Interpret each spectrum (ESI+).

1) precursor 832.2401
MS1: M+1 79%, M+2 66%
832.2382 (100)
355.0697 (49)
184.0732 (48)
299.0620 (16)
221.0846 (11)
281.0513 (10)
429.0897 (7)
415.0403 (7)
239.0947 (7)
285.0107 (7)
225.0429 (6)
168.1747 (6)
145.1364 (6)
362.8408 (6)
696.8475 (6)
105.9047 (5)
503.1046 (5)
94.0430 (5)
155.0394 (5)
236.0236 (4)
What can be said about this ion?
No annotation. Eluted at 10.1 min. Collision energy 21.

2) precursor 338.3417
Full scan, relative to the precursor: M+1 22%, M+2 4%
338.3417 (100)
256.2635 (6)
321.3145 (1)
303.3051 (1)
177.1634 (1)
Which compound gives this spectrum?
Ion formula C22H44NO+; adduct and structure open. Eluted at 10.1 min. Collision energy 21.
Structure candidates for C22H43NO [M+H]+, most likely first: N-cyclohexylhexadecanamide, CCCCCCCCCCCCCCCC(=O)NC1CCCCC1, p=12%; none of these, p=88%
Peaks: 338.3417: precursor; 321.3145: C22H41O+ loss of NH3; 303.3051: C22H39+ loss of H2O + NH3; 256.2635: C16H34NO+ loss of C6H10; 177.1634: C13H21+

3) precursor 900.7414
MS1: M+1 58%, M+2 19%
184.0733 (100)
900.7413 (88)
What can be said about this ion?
[M+H]+ of PC 44:1, C52H102NO8P. Eluted at 10.2 min. Collision energy 21.
Peaks: 900.7413: precursor; 184.0733: C5H15NO4P+

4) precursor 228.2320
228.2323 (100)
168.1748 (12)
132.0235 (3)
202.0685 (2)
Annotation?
Ion formula C14H30NO+; adduct and structure open. Eluted at 10.2 min. Collision energy 21.
Peaks: 228.2323: precursor; 168.1748: C11H22N+ loss of C3H8O

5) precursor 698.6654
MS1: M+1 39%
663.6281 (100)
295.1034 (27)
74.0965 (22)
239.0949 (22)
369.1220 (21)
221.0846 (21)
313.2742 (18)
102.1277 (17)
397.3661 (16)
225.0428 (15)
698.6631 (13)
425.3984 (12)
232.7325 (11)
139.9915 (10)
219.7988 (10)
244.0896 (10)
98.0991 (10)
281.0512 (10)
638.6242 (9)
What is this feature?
Ion formula C43H88NO5+; adduct and structure open. Class: Glycerolipids. Eluted at 10.3 min. Collision energy 21.
Peaks: 698.6631: precursor; 663.6281: C43H83O4+ loss of H2O + NH3; 425.3984: C27H53O3+; 313.2742: C19H37O3+

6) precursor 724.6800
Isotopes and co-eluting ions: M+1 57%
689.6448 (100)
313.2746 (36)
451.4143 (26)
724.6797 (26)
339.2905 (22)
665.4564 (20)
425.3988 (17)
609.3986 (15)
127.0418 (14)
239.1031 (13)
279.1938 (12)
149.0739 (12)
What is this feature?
DG 42:1, C45H86O5, [M+NH4]+; diacylglycerol by its class-specific fragments. Eluted at 10.4 min. Collision energy 21.
Peaks: 724.6797: precursor; 689.6448: C45H85O4+ loss of H2O + NH3; 451.4143: C29H55O3+; 425.3988: C27H53O3+; 313.2746: C19H37O3+

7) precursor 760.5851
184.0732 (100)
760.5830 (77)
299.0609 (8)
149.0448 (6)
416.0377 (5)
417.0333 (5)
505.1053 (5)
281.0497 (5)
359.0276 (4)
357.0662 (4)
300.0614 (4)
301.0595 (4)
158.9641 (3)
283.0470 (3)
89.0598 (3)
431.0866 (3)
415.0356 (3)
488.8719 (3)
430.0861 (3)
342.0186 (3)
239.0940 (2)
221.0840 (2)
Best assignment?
C42H83NO8P+; most likely C42H82NO8P as [M+H]+. No structure assigned. Class: Glycerophospholipids. Eluted at 10.4 min. Collision energy 21.
Peaks: 760.5830: precursor; 184.0732: C5H15NO4P+; 149.0448: C5H9O5+

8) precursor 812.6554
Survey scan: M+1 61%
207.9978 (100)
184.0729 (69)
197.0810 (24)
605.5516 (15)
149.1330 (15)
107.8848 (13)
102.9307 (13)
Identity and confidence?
Level 4: C47H91NO7P+. Eluted at 10.5 min. Collision energy 21.
Peaks: 605.5516: C39H73O4+; 197.0810: C10H13O4+; 184.0729: C5H15NO4P+; 149.1330: C11H17+

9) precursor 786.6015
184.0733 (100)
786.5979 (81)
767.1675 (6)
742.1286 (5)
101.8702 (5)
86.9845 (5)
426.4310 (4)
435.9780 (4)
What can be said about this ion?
Lipid: PC 36:2 (C44H84NO8P, [M+H]+). Eluted at 10.5 min. Collision energy 21.
Peaks: 786.5979: precursor; 426.4310: C27H56NO2+; 184.0733: C5H15NO4P+

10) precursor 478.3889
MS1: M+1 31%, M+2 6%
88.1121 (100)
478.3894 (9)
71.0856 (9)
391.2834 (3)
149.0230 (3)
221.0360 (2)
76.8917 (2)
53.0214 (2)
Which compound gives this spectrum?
Ion formula probably C29H52NO4+. Eluted at 10.6 min. Collision energy 21.
Peaks: 478.3894: precursor; 88.1121: C5H14N+; 71.0856: C5H11+

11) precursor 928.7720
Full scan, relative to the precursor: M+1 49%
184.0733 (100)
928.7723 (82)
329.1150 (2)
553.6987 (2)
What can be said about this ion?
Level 3: PC 46:1 | C54H106NO8P | [M+H]+. Eluted at 10.7 min. Collision energy 21.
Peaks: 928.7723: precursor; 184.0733: C5H15NO4P+

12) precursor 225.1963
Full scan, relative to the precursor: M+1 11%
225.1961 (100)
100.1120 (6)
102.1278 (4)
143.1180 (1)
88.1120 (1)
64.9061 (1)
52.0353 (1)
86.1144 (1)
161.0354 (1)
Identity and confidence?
[M+H]+ of C13H24N2O: Dicyclohexylurea, O=C(NC1CCCCC1)NC1CCCCC1. Eluted at 10.7 min. Collision energy 21.
Structure candidates for C13H24N2O [M+H]+, most likely first: Dicyclohexylurea, O=C(NC1CCCCC1)NC1CCCCC1, p=92%; none of these, p=8%
Peaks: 225.1961: precursor; 143.1180: C7H15N2O+ loss of C6H10; 102.1278: C6H16N+; 100.1120: C6H14N+; 88.1120: C5H14N+

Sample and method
Organism or sample type: Homo sapiens; human cytomegalovirus
MS platform: Thermo Orbitrap Exploris 240
This injection: strain: primary human foreskin fibroblasts (HFF); dose: 100 ug/mL; treatment: HCMV infection with phosphonoacetic acid; time: 72 hours post infection; method: positive mode, reversed phase C18; material: cultured primary fibroblast cells
Data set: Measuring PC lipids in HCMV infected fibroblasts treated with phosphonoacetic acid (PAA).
